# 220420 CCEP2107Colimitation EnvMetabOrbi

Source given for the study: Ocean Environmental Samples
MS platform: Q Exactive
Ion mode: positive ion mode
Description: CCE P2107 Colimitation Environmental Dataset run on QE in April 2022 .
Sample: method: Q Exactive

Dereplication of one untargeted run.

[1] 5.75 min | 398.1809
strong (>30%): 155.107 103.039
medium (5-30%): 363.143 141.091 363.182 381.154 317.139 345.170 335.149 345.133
C19H28NO8+; most likely C19H24O8 as [M+NH4]+. No structure assigned.
Peaks: m/z 381.154 C19H25O8+ | m/z 363.143 C19H23O7+ | m/z 345.133 C19H21O6+ | m/z 335.149 C18H23O6+ | m/z 317.139 C18H21O5+ | m/z 155.107 C9H15O2+ | m/z 141.091 C8H13O2+ | m/z 103.039 C4H7O3+

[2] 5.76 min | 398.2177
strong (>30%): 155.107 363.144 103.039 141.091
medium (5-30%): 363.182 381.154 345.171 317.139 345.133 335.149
C20H32NO7+; most likely C20H28O7 as [M+NH4]+. No structure assigned.
Peaks: m/z 345.171 C20H25O5+ | m/z 335.149 C18H23O6+ | m/z 317.139 C18H21O5+ | m/z 155.107 C9H15O2+ | m/z 141.091 C8H13O2+ | m/z 103.039 C4H7O3+

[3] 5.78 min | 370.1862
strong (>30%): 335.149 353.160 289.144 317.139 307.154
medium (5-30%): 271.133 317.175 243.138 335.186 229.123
C18H28NO7+; most likely C18H24O7 as [M+NH4]+. No structure assigned.
Peaks: m/z 353.160 C18H25O7+ | m/z 335.149 C18H23O6+ | m/z 317.139 C18H21O5+ | m/z 307.154 C17H23O5+ | m/z 289.144 C17H21O4+ | m/z 271.133 C17H19O3+ | m/z 243.138 C16H19O2+ | m/z 229.123 C15H17O2+

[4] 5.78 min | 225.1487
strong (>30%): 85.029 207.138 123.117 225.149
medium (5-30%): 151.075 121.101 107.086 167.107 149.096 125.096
C13H21O3+; most likely C13H20O3 as [M+H]+. No structure assigned.
Peaks: m/z 225.149 C13H21O3+ precursor | m/z 207.138 C13H19O2+ | m/z 167.107 C10H15O2+ | m/z 151.075 C9H11O2+ | m/z 149.096 C10H13O+ | m/z 125.096 C8H13O+ | m/z 123.117 C9H15+ | m/z 121.101 C9H13+ | m/z 107.086 C8H11+ | m/z 85.029 C4H5O2+

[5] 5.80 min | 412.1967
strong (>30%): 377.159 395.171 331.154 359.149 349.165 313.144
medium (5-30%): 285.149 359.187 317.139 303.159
C20H30NO8+; most likely C20H26O8 as [M+NH4]+. No structure assigned.
Peaks: m/z 395.171 C20H27O8+ | m/z 377.159 C20H25O7+ | m/z 359.149 C20H23O6+ | m/z 349.165 C19H25O6+ | m/z 331.154 C19H23O5+ | m/z 317.139 C18H21O5+ | m/z 313.144 C19H21O4+ | m/z 303.159 C18H23O4+ | m/z 285.149 C18H21O3+

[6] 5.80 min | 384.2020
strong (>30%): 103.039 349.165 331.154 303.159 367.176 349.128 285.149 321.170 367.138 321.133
C19H30NO7+; most likely C19H26O7 as [M+NH4]+. No structure assigned.
Peaks: m/z 367.176 C19H27O7+ | m/z 349.165 C19H25O6+ | m/z 331.154 C19H23O5+ | m/z 321.170 C18H25O5+ | m/z 321.133 C17H21O6+ | m/z 303.159 C18H23O4+ | m/z 285.149 C18H21O3+ | m/z 103.039 C4H7O3+

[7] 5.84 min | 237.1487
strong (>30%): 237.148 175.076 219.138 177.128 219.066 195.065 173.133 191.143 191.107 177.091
Composition C14H21O3+; not identified further.
Peaks: m/z 237.148 C14H21O3+ precursor | m/z 219.138 C14H19O2+ | m/z 191.143 C13H19O+ | m/z 191.107 C12H15O2+ | m/z 177.128 C12H17O+ | m/z 177.091 C11H13O2+ | m/z 175.076 C11H11O2+ | m/z 173.133 C13H17+

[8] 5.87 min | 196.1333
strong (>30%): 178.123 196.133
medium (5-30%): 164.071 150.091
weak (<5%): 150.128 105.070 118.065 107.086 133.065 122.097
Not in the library, but it fragments like Dimetofrine (CNCC(O)c1cc(OC)c(O)c(OC)c1) offset by -31.9898 = -O2. 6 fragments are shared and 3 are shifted. Likely C11H17NO2, observed as [M+H]+. Likely change: two oxygens fewer. Treat the relationship as a lead only.
Peaks: m/z 196.133 C11H18NO2+ precursor | m/z 178.123 C11H16NO+ | m/z 150.091 C9H12NO+ | m/z 118.065 C8H8N+ | m/z 105.070 C8H9+
